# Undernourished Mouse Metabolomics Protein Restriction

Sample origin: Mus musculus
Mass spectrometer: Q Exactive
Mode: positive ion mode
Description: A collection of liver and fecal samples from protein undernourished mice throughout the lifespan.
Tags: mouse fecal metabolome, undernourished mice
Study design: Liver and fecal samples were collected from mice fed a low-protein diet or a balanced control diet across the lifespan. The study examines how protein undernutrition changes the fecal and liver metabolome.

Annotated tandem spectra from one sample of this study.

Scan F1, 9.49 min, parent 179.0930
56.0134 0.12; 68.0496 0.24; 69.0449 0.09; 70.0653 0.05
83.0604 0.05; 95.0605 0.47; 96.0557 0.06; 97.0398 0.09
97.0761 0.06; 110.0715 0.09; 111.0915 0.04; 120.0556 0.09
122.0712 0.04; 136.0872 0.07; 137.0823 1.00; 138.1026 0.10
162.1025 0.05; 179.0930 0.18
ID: Composition C8H11N4O+; not identified further.
Assigned peaks: 56.0134: C2H2NO+ loss of C6H9N3; 68.0496: C4H6N+ loss of C4H5N3O; 69.0449: C3H5N2+ loss of C5H6N2O; 70.0653: C4H8N+ loss of C4H3N3O; 83.0604: C4H7N2+ loss of C4H4N2O; 95.0605: C5H7N2+ loss of C3H4N2O; 96.0557: C4H6N3+ loss of C4H5NO; 97.0398: C4H5N2O+ loss of C4H6N2; 97.0761: C5H9N2+ loss of C3H2N2O; 110.0715: C5H8N3+ loss of C3H3NO; 111.0915: C6H11N2+ loss of C2N2O; 120.0556: C6H6N3+ loss of C2H5NO; 122.0712: C6H8N3+ loss of C2H3NO; 136.0872: C7H10N3+ loss of HNCO; 137.0823: C6H9N4+ loss of C2H2O; 179.0930: C8H11N4O+ precursor

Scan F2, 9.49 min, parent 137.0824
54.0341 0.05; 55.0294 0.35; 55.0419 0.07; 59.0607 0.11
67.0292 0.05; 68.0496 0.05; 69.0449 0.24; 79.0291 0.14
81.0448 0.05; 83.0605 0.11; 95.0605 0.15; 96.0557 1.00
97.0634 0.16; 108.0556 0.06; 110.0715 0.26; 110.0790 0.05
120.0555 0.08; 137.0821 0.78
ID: Composition C6H9N4+; not identified further.
Assigned peaks: 54.0341: C3H4N+ loss of C3H5N3; 55.0294: C2H3N2+ loss of C4H6N2; 59.0607: C2H7N2+ loss of C4H2N2; 67.0292: C3H3N2+ loss of C3H6N2; 68.0496: C4H6N+ loss of C2H3N3; 69.0449: C3H5N2+ loss of C3H4N2; 79.0291: C4H3N2+ loss of C2H6N2; 81.0448: C4H5N2+ loss of C2H4N2; 83.0605: C4H7N2+ loss of C2H2N2; 95.0605: C5H7N2+ loss of CH2N2; 96.0557: C4H6N3+ loss of C2H3N; 108.0556: C5H6N3+ loss of CH3N; 110.0715: C5H8N3+ loss of HCN; 120.0555: C6H6N3+ loss of NH3; 137.0821: C6H9N4+ precursor

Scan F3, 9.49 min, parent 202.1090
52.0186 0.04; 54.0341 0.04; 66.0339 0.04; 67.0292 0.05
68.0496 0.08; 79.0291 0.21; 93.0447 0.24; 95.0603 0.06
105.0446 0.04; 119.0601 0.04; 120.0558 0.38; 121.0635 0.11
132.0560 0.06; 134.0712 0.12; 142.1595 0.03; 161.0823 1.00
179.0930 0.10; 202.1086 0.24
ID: Composition C10H12N5+; not identified further.
Assigned peaks: 52.0186: C3H2N+ loss of C7H10N4; 67.0292: C3H3N2+ loss of C7H9N3; 68.0496: C4H6N+ loss of C6H6N4; 79.0291: C4H3N2+ loss of C6H9N3; 93.0447: C5H5N2+ loss of C5H7N3; 95.0603: C5H7N2+ loss of C5H5N3; 120.0558: C6H6N3+ loss of C4H6N2; 121.0635: C6H7N3+•; 132.0560: C7H6N3+ loss of C3H6N2; 134.0712: C7H8N3+ loss of C3H4N2; 161.0823: C8H9N4+ loss of C2H3N; 202.1086: C10H12N5+ precursor

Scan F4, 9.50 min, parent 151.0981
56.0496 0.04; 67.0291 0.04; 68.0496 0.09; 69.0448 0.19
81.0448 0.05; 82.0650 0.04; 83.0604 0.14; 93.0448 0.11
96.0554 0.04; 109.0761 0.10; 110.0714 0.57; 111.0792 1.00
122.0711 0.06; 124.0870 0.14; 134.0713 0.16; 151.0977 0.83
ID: Composition C7H11N4+; not identified further.
Assigned peaks: 56.0496: C3H6N+ loss of C4H5N3; 68.0496: C4H6N+ loss of C3H5N3; 69.0448: C3H5N2+ loss of C4H6N2; 81.0448: C4H5N2+ loss of C3H6N2; 83.0604: C4H7N2+ loss of C3H4N2; 93.0448: C5H5N2+ loss of C2H6N2; 109.0761: C6H9N2+ loss of CH2N2; 110.0714: C5H8N3+ loss of C2H3N; 122.0711: C6H8N3+ loss of CH3N; 124.0870: C6H10N3+ loss of HCN; 134.0713: C7H8N3+ loss of NH3; 151.0977: C7H11N4+ precursor

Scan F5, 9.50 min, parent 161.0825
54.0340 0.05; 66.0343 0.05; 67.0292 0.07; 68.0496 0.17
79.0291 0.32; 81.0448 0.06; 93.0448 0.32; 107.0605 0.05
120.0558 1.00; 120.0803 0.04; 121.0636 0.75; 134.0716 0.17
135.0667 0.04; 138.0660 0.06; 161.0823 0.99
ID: Composition C8H9N4+; not identified further.
Assigned peaks: 54.0340: C3H4N+ loss of C5H5N3; 66.0343: C4H4N+ loss of C4H5N3; 67.0292: C3H3N2+ loss of C5H6N2; 68.0496: C4H6N+ loss of C4H3N3; 79.0291: C4H3N2+ loss of C4H6N2; 81.0448: C4H5N2+ loss of C4H4N2; 93.0448: C5H5N2+ loss of C3H4N2; 107.0605: C6H7N2+ loss of C2H2N2; 120.0558: C6H6N3+ loss of C2H3N; 121.0636: C6H7N3+•; 134.0716: C7H8N3+ loss of HCN; 161.0823: C8H9N4+ precursor

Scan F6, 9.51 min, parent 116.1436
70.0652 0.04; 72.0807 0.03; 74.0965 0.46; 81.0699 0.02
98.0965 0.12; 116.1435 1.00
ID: Ion C7H18N+, likely [M+H]+ of C7H17N; structure open. Likely class: Organonitrogen compounds.
Possible structures for C7H17N [M+H]+ (probability): N,N-diethylpropan-2-amine, CCN(CC)C(C)C 0.10; CCCN(CC)CC 0.06; something else 0.84
Assigned peaks: 72.0807: C4H10N+ loss of C3H8; 74.0965: C4H12N+ loss of C3H6; 116.1435: C7H18N+ precursor

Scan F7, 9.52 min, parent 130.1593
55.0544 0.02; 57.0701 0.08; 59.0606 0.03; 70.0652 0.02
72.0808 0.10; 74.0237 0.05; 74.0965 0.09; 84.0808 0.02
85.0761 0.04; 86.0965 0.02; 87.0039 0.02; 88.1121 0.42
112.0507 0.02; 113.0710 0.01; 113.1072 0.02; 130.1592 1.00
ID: Composition C8H20N+; not identified further. Likely class: Organonitrogen compounds.
Assigned peaks: 57.0701: C4H9+ loss of C4H11N; 72.0808: C4H10N+ loss of C4H10; 74.0965: C4H12N+ loss of C4H8; 86.0965: C5H12N+ loss of C3H8; 88.1121: C5H14N+ loss of C3H6; 130.1592: C8H20N+ precursor

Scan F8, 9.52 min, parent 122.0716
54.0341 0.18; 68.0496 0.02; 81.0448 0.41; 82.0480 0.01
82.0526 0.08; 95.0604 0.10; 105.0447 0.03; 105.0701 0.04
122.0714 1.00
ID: Composition C6H8N3+; not identified further.
Assigned peaks: 54.0341: C3H4N+ loss of C3H4N2; 68.0496: C4H6N+ loss of C2H2N2; 81.0448: C4H5N2+ loss of C2H3N; 95.0604: C5H7N2+ loss of HCN; 105.0447: C6H5N2+ loss of NH3; 122.0714: C6H8N3+ precursor

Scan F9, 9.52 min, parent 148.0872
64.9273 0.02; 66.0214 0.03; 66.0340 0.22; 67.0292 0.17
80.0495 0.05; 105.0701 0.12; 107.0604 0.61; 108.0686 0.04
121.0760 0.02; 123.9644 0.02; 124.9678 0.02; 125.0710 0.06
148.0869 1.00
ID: Composition C8H10N3+; not identified further.
Assigned peaks: 66.0340: C4H4N+ loss of C4H6N2; 67.0292: C3H3N2+ loss of C5H7N; 80.0495: C5H6N+ loss of C3H4N2; 107.0604: C6H7N2+ loss of C2H3N; 148.0869: C8H10N3+ precursor

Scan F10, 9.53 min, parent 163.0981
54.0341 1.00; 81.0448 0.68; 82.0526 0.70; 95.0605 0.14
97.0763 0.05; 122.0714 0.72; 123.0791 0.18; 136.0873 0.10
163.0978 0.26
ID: Composition C8H11N4+; not identified further.
Assigned peaks: 54.0341: C3H4N+ loss of C5H7N3; 81.0448: C4H5N2+ loss of C4H6N2; 95.0605: C5H7N2+ loss of C3H4N2; 97.0763: C5H9N2+ loss of C3H2N2; 122.0714: C6H8N3+ loss of C2H3N; 123.0791: C6H9N3+•; 136.0873: C7H10N3+ loss of HCN; 163.0978: C8H11N4+ precursor

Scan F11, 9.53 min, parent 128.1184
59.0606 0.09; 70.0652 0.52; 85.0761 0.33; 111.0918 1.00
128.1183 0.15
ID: Composition C6H14N3+; not identified further.
Possible structures for C6H13N3 [M+H]+ (probability): 2-(2-methyl-4,5-dihydroimidazol-1-yl)ethanamine, CC1=NCCN1CCN 0.10; something else 0.90
Assigned peaks: 59.0606: C2H7N2+ loss of C4H7N; 70.0652: C4H8N+ loss of C2H6N2; 85.0761: C4H9N2+ loss of C2H5N; 111.0918: C6H11N2+ loss of NH3; 128.1183: C6H14N3+ precursor

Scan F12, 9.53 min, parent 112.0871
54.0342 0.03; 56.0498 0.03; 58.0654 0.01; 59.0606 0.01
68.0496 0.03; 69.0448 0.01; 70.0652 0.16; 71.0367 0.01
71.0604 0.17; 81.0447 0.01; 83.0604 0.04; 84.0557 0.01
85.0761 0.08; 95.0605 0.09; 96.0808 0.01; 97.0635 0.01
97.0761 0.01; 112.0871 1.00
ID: Composition C5H10N3+; not identified further.
Assigned peaks: 54.0342: C3H4N+ loss of C2H6N2; 56.0498: C3H6N+ loss of C2H4N2; 58.0654: C3H8N+ loss of C2H2N2; 59.0606: C2H7N2+ loss of C3H3N; 68.0496: C4H6N+ loss of CH4N2; 69.0448: C3H5N2+ loss of C2H5N; 70.0652: C4H8N+ loss of CH2N2; 71.0604: C3H7N2+ loss of C2H3N; 81.0447: C4H5N2+ loss of CH5N; 83.0604: C4H7N2+ loss of CH3N; 85.0761: C4H9N2+ loss of HCN; 95.0605: C5H7N2+ loss of NH3; 112.0871: C5H10N3+ precursor

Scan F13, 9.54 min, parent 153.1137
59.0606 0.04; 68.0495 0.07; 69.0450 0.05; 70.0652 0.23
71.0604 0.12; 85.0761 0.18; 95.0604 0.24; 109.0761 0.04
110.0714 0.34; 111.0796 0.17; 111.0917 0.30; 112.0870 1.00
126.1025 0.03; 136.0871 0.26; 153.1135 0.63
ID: Composition C7H13N4+; not identified further.
Assigned peaks: 68.0495: C4H6N+ loss of C3H7N3; 69.0450: C3H5N2+ loss of C4H8N2; 70.0652: C4H8N+ loss of C3H5N3; 71.0604: C3H7N2+ loss of C4H6N2; 85.0761: C4H9N2+ loss of C3H4N2; 95.0604: C5H7N2+ loss of C2H6N2; 109.0761: C6H9N2+ loss of CH4N2; 110.0714: C5H8N3+ loss of C2H5N; 111.0917: C6H11N2+ loss of CH2N2; 112.0870: C5H10N3+ loss of C2H3N; 136.0871: C7H10N3+ loss of NH3; 153.1135: C7H13N4+ precursor

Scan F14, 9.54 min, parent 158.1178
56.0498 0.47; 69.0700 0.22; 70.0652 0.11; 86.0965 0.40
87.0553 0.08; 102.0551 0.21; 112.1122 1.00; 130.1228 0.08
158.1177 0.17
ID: Ion C8H16NO2+, likely [M+H]+ of C8H15NO2; structure open. Likely class: Carboxylic acids and derivatives.
Possible structures for C8H15NO2 [M+H]+ (probability): 2-(ethenylamino)-4-methylpentanoic acid, C=CNC(CC(C)C)C(=O)O 0.13; 2-methyl-4-(2-methylpropyl)-1,3-oxazolidin-5-one, CC(C)CC1NC(C)OC1=O 0.04; something else 0.83
Assigned peaks: 56.0498: C3H6N+ loss of C5H10O2; 69.0700: C5H9+ loss of C3H7NO2; 70.0652: C4H8N+ loss of C4H8O2; 86.0965: C5H12N+ loss of C3H4O2; 102.0551: C4H8NO2+ loss of C4H8; 112.1122: C7H14N+ loss of CH2O2; 130.1228: C7H16NO+ loss of CO; 158.1177: C8H16NO2+ precursor

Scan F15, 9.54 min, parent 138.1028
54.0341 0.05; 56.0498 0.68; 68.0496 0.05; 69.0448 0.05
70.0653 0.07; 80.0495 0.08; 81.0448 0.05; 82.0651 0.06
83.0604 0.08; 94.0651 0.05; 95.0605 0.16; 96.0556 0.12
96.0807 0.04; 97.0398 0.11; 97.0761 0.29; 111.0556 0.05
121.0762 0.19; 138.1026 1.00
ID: Composition C7H12N3+; not identified further.
Assigned peaks: 54.0341: C3H4N+ loss of C4H8N2; 56.0498: C3H6N+ loss of C4H6N2; 68.0496: C4H6N+ loss of C3H6N2; 69.0448: C3H5N2+ loss of C4H7N; 70.0653: C4H8N+ loss of C3H4N2; 80.0495: C5H6N+ loss of C2H6N2; 81.0448: C4H5N2+ loss of C3H7N; 82.0651: C5H8N+ loss of C2H4N2; 83.0604: C4H7N2+ loss of C3H5N; 94.0651: C6H8N+ loss of CH4N2; 95.0605: C5H7N2+ loss of C2H5N; 96.0556: C4H6N3+ loss of C3H6; 96.0807: C6H10N+ loss of CH2N2; 97.0761: C5H9N2+ loss of C2H3N; 121.0762: C7H9N2+ loss of NH3; 138.1026: C7H12N3+ precursor

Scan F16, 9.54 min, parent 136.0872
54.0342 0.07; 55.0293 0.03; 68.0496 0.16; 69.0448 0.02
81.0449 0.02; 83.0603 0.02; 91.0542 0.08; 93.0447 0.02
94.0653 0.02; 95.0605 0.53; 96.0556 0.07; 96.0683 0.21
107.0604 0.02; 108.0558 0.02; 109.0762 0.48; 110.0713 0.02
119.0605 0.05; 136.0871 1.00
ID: Composition C7H10N3+; not identified further.
Assigned peaks: 54.0342: C3H4N+ loss of C4H6N2; 55.0293: C2H3N2+ loss of C5H7N; 68.0496: C4H6N+ loss of C3H4N2; 83.0603: C4H7N2+ loss of C3H3N; 93.0447: C5H5N2+ loss of C2H5N; 95.0605: C5H7N2+ loss of C2H3N; 96.0556: C4H6N3+ loss of C3H4; 107.0604: C6H7N2+ loss of CH3N; 108.0558: C5H6N3+ loss of C2H4; 109.0762: C6H9N2+ loss of HCN; 119.0605: C7H7N2+ loss of NH3; 136.0871: C7H10N3+ precursor

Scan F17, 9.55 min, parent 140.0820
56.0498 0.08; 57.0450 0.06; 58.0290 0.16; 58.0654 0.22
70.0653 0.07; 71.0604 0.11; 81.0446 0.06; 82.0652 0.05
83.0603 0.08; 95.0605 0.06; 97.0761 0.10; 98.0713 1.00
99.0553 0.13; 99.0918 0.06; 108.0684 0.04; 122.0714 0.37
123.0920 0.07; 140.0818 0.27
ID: Ion C6H10N3O+, likely [M+H]+ of C6H9N3O; structure open.
Assigned peaks: 56.0498: C3H6N+ loss of C3H4N2O; 57.0450: C2H5N2+ loss of C4H5NO; 58.0290: C2H4NO+ loss of C4H6N2; 58.0654: C3H8N+ loss of C3H2N2O; 70.0653: C4H8N+ loss of C2H2N2O; 71.0604: C3H7N2+ loss of C3H3NO; 81.0446: C4H5N2+ loss of C2H5NO; 82.0652: C5H8N+ loss of CH2N2O; 83.0603: C4H7N2+ loss of C2H3NO; 95.0605: C5H7N2+ loss of CH3NO; 97.0761: C5H9N2+ loss of HNCO; 98.0713: C4H8N3+ loss of C2H2O; 99.0553: C4H7N2O+ loss of C2H3N; 122.0714: C6H8N3+ loss of H2O; 140.0818: C6H10N3O+ precursor

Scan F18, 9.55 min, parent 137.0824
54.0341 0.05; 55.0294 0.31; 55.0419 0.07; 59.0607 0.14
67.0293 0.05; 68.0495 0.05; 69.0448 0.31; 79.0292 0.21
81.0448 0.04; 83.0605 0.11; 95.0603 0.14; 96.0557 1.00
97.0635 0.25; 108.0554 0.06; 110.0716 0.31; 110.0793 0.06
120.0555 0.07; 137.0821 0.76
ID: Composition C6H9N4+; not identified further.
Assigned peaks: 54.0341: C3H4N+ loss of C3H5N3; 55.0294: C2H3N2+ loss of C4H6N2; 59.0607: C2H7N2+ loss of C4H2N2; 67.0293: C3H3N2+ loss of C3H6N2; 68.0495: C4H6N+ loss of C2H3N3; 69.0448: C3H5N2+ loss of C3H4N2; 79.0292: C4H3N2+ loss of C2H6N2; 81.0448: C4H5N2+ loss of C2H4N2; 83.0605: C4H7N2+ loss of C2H2N2; 95.0603: C5H7N2+ loss of CH2N2; 96.0557: C4H6N3+ loss of C2H3N; 108.0554: C5H6N3+ loss of CH3N; 110.0716: C5H8N3+ loss of HCN; 120.0555: C6H6N3+ loss of NH3; 137.0821: C6H9N4+ precursor

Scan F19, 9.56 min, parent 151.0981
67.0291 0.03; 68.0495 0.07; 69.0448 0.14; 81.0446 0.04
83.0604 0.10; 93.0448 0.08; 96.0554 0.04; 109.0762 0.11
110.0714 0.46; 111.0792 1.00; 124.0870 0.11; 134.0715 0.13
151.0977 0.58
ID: Composition C7H11N4+; not identified further.
Assigned peaks: 68.0495: C4H6N+ loss of C3H5N3; 69.0448: C3H5N2+ loss of C4H6N2; 83.0604: C4H7N2+ loss of C3H4N2; 93.0448: C5H5N2+ loss of C2H6N2; 96.0554: C4H6N3+ loss of C3H5N; 109.0762: C6H9N2+ loss of CH2N2; 110.0714: C5H8N3+ loss of C2H3N; 124.0870: C6H10N3+ loss of HCN; 134.0715: C7H8N3+ loss of NH3; 151.0977: C7H11N4+ precursor

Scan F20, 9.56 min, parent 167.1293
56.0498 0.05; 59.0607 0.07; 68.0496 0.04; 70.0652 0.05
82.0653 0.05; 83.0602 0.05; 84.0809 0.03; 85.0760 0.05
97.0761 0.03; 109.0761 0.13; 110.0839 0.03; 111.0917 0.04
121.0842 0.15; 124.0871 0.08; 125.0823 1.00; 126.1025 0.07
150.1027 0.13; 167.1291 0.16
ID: Composition C8H15N4+; not identified further.
Assigned peaks: 56.0498: C3H6N+ loss of C5H9N3; 59.0607: C2H7N2+ loss of C6H8N2; 70.0652: C4H8N+ loss of C4H7N3; 82.0653: C5H8N+ loss of C3H7N3; 83.0602: C4H7N2+ loss of C4H8N2; 85.0760: C4H9N2+ loss of C4H6N2; 109.0761: C6H9N2+ loss of C2H6N2; 124.0871: C6H10N3+ loss of C2H5N; 125.0823: C5H9N4+ loss of C3H6; 126.1025: C6H12N3+ loss of C2H3N; 150.1027: C8H12N3+ loss of NH3; 167.1291: C8H15N4+ precursor

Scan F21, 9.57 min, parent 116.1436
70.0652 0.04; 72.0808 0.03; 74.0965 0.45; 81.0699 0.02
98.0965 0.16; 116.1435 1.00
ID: Ion C7H18N+, likely [M+H]+ of C7H17N; structure open. Likely class: Organonitrogen compounds.
Possible structures for C7H17N [M+H]+ (probability): N,N-diethylpropan-2-amine, CCN(CC)C(C)C 0.10; CCCN(CC)CC 0.06; something else 0.84
Assigned peaks: 72.0808: C4H10N+ loss of C3H8; 74.0965: C4H12N+ loss of C3H6; 116.1435: C7H18N+ precursor

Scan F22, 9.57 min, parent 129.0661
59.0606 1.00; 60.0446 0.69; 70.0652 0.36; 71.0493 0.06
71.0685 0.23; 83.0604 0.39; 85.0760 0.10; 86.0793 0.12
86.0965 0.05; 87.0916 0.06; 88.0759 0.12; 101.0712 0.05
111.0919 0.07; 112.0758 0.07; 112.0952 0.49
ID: Composition C5H9N2O2+; not identified further.
Assigned peaks: 59.0606: C2H7N2+ loss of C3H2O2; 60.0446: C2H6NO+ loss of C3H3NO; 70.0652: C4H8N+ loss of CHNO2; 71.0493: C4H7O+ loss of CH2N2O; 83.0604: C4H7N2+ loss of CH2O2; 85.0760: C4H9N2+ loss of CO2; 101.0712: C4H9N2O+ loss of CO

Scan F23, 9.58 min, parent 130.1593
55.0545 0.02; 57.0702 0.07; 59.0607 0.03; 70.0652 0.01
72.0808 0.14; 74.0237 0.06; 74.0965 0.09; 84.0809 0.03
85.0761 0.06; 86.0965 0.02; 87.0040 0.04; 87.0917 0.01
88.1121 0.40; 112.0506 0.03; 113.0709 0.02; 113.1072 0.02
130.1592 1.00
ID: Composition C8H20N+; not identified further. Likely class: Organonitrogen compounds.
Assigned peaks: 55.0545: C4H7+ loss of C4H13N; 57.0702: C4H9+ loss of C4H11N; 72.0808: C4H10N+ loss of C4H10; 74.0965: C4H12N+ loss of C4H8; 86.0965: C5H12N+ loss of C3H8; 88.1121: C5H14N+ loss of C3H6; 130.1592: C8H20N+ precursor

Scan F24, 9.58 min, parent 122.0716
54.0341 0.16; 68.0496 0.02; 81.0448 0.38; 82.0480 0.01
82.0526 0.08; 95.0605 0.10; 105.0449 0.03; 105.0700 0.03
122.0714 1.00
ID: Composition C6H8N3+; not identified further.
Assigned peaks: 54.0341: C3H4N+ loss of C3H4N2; 68.0496: C4H6N+ loss of C2H2N2; 81.0448: C4H5N2+ loss of C2H3N; 95.0605: C5H7N2+ loss of HCN; 105.0449: C6H5N2+ loss of NH3; 122.0714: C6H8N3+ precursor

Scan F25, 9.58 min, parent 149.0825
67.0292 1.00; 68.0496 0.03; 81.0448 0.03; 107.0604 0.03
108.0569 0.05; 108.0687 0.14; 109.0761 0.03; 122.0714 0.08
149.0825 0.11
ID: Composition C7H9N4+; not identified further.
Assigned peaks: 67.0292: C3H3N2+ loss of C4H6N2; 108.0687: C6H8N2+•; 122.0714: C6H8N3+ loss of HCN; 149.0825: C7H9N4+ precursor

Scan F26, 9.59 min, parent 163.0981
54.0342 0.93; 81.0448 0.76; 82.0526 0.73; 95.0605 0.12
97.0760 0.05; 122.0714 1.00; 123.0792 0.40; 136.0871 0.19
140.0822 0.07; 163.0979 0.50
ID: Composition C8H11N4+; not identified further.
Assigned peaks: 54.0342: C3H4N+ loss of C5H7N3; 81.0448: C4H5N2+ loss of C4H6N2; 95.0605: C5H7N2+ loss of C3H4N2; 97.0760: C5H9N2+ loss of C3H2N2; 122.0714: C6H8N3+ loss of C2H3N; 123.0792: C6H9N3+•; 136.0871: C7H10N3+ loss of HCN; 163.0979: C8H11N4+ precursor

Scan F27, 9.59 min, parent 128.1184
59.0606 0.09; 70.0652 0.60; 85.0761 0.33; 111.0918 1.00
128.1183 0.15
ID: Composition C6H14N3+; not identified further.
Possible structures for C6H13N3 [M+H]+ (probability): 2-(2-methyl-4,5-dihydroimidazol-1-yl)ethanamine, CC1=NCCN1CCN 0.10; something else 0.90
Assigned peaks: 59.0606: C2H7N2+ loss of C4H7N; 70.0652: C4H8N+ loss of C2H6N2; 85.0761: C4H9N2+ loss of C2H5N; 111.0918: C6H11N2+ loss of NH3; 128.1183: C6H14N3+ precursor

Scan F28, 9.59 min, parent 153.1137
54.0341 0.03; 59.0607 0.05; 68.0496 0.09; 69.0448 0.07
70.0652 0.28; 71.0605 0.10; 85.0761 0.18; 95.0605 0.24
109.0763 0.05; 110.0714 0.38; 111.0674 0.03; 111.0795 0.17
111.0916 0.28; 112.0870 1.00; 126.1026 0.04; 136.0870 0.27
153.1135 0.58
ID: Composition C7H13N4+; not identified further.
Assigned peaks: 59.0607: C2H7N2+ loss of C5H6N2; 68.0496: C4H6N+ loss of C3H7N3; 69.0448: C3H5N2+ loss of C4H8N2; 70.0652: C4H8N+ loss of C3H5N3; 71.0605: C3H7N2+ loss of C4H6N2; 85.0761: C4H9N2+ loss of C3H4N2; 95.0605: C5H7N2+ loss of C2H6N2; 109.0763: C6H9N2+ loss of CH4N2; 110.0714: C5H8N3+ loss of C2H5N; 111.0916: C6H11N2+ loss of CH2N2; 112.0870: C5H10N3+ loss of C2H3N; 136.0870: C7H10N3+ loss of NH3; 153.1135: C7H13N4+ precursor

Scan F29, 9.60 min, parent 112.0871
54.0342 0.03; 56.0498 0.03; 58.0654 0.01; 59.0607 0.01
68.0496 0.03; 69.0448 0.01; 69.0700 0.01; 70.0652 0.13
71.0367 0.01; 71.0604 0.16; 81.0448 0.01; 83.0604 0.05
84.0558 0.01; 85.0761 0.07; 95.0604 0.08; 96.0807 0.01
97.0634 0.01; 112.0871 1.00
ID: Composition C5H10N3+; not identified further.
Assigned peaks: 54.0342: C3H4N+ loss of C2H6N2; 56.0498: C3H6N+ loss of C2H4N2; 58.0654: C3H8N+ loss of C2H2N2; 59.0607: C2H7N2+ loss of C3H3N; 68.0496: C4H6N+ loss of CH4N2; 69.0448: C3H5N2+ loss of C2H5N; 70.0652: C4H8N+ loss of CH2N2; 71.0604: C3H7N2+ loss of C2H3N; 81.0448: C4H5N2+ loss of CH5N; 83.0604: C4H7N2+ loss of CH3N; 85.0761: C4H9N2+ loss of HCN; 95.0604: C5H7N2+ loss of NH3; 112.0871: C5H10N3+ precursor
